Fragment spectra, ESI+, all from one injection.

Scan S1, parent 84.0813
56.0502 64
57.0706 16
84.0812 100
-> The ion is C5H10N+. (p = 1.00). Eluted at 204 s.
Assigned peaks: 56.0502 C3H6N+; 57.0706 C4H9+; 84.0812 C5H10N+ precursor
Structure candidates for C5H9N [M+H]+, most likely first: 0.23 Pentanenitrile, CCCCC#N; 0.04 2-methyl-1-pyrroline, CC1=NCCC1; 0.03 2-Methylbutyronitrile, CCC(C)C#N; 0.70 something else

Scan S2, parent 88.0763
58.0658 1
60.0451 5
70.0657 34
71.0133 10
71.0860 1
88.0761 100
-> C4H10NO+; most likely C4H9NO as [M+H]+. No structure assigned. (p = 0.97). Eluted at 214 s.
Assigned peaks: 58.0658 C3H8N+; 60.0451 C2H6NO+; 70.0657 C4H8N+; 88.0761 C4H10NO+ precursor
Structure candidates for C4H9NO [M+H]+, most likely first: 0.32 2-(1-Aziridinyl)ethanol, OCCN1CC1; 0.06 pyrrolidin-3-ol, OC1CCNC1; 0.05 3-aminobutan-2-one, CC(=O)C(C)N; 0.57 something else

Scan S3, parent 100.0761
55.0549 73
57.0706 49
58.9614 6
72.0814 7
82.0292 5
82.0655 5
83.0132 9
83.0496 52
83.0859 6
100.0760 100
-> The ion is C5H10NO+. (p = 1.00). Eluted at 221 s.
Assigned peaks: 55.0549 C4H7+; 57.0706 C4H9+; 72.0814 C4H10N+; 82.0655 C5H8N+; 83.0496 C5H7O+; 100.0760 C5H10NO+ precursor

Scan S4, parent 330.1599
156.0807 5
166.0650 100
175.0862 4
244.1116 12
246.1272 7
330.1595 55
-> Formula only (level 4): C21H19N3O, [M+H]+. Eluted at 224 s.
Assigned peaks: 156.0807 C11H10N+; 166.0650 C12H8N+; 175.0862 C10H11N2O+; 244.1116 C18H14N+; 246.1272 C18H16N+; 330.1595 C21H20N3O+ precursor

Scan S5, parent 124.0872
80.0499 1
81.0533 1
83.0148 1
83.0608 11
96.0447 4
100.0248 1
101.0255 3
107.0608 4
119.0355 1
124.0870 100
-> The ion is C6H10N3+. Likely class: Diazines. (p = 1.00). Eluted at 225 s.
Assigned peaks: 80.0499 C5H6N+; 83.0608 C4H7N2+; 107.0608 C6H7N2+; 124.0870 C6H10N3+ precursor

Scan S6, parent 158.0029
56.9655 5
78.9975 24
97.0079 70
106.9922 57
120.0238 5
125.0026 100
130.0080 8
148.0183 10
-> No confident match or formula. Eluted at 227 s.

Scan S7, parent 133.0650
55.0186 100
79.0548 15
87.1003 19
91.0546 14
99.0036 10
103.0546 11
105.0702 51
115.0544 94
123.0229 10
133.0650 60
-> Level 2: cinnamaldehyde | C9H8O | [M+H]+ | c1cccc(C=CC=O)c1. Eluted at 238 s.
Assigned peaks: 55.0186 C3H3O+; 79.0548 C6H7+ (*c1ccccc1); 91.0546 C7H7+ benzyl/tropylium; 103.0546 C8H7+; 105.0702 C8H9+; 115.0544 C9H7+; 133.0650 C9H9O+ precursor

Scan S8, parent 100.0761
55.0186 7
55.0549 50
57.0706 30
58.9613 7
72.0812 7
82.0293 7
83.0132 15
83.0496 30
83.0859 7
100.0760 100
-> The ion is C5H10NO+. (p = 1.00). Eluted at 243 s.
Assigned peaks: 55.0186 C3H3O+; 55.0549 C4H7+; 57.0706 C4H9+; 72.0812 C4H10N+; 83.0496 C5H7O+; 100.0760 C5H10NO+ precursor

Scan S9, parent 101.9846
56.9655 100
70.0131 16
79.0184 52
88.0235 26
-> No confident match or formula. Eluted at 259 s.

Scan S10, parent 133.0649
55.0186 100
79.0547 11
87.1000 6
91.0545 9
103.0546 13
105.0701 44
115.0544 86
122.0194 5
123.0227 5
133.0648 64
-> C9H8O, seen as [M+H]+. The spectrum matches cinnamaldehyde, O=CC=Cc1ccccc1 (MSI level 2). Eluted at 269 s.
Assigned peaks: 55.0186 C3H3O+; 79.0547 C6H7+ (*c1ccccc1); 91.0545 C7H7+ benzyl/tropylium; 103.0546 C8H7+; 105.0701 C8H9+; 115.0544 C9H7+; 133.0648 C9H9O+ precursor

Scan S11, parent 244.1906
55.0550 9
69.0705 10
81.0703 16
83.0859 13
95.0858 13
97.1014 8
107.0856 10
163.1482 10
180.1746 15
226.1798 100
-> C13H26NO3+; most likely C13H25NO3 as [M+H]+. No structure assigned. Likely class: Fatty Acyls. (p = 0.97). Eluted at 270 s.
Assigned peaks: 55.0550 C4H7+; 69.0705 C5H9+; 81.0703 C6H9+; 83.0859 C6H11+; 95.0858 C7H11+; 97.1014 C7H13+; 107.0856 C8H11+; 163.1482 C12H19+; 180.1746 C12H22N+; 226.1798 C13H24NO2+
Structure candidates for C13H25NO3 [M+H]+, most likely first: 0.21 13-amino-13-oxotridecanoic acid, NC(=O)CCCCCCCCCCCC(=O)O (in silico); 0.79 something else

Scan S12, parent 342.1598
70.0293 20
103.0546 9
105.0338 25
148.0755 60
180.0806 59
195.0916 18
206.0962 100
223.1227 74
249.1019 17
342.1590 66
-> Best ion formula, uncertain: C22H20N3O+. (p = 0.51). Eluted at 272 s.
Assigned peaks: 70.0293 C3H4NO+; 103.0546 C8H7+; 105.0338 C7H5O+; 148.0755 C9H10NO+; 180.0806 C13H10N+; 195.0916 C13H11N2+; 206.0962 C15H12N+; 223.1227 C15H15N2+; 249.1019 C16H13N2O+; 342.1590 C22H20N3O+ precursor

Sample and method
Mass spectrometer: Q Exactive Plus
Study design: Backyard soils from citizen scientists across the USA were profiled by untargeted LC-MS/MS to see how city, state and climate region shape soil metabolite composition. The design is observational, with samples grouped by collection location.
Sample: extract: methanol/dichloromethane/ethyl acetate/acetonitrile 1:1:1:1; setting: city: Oklahoma City; material: backyard soil; method: C18 reverse phase, positive mode, Q Exactive Plus; state: OK
Data set: Universtiy of Oklahoma USA soils 2019
Keywords: soil, citizen science
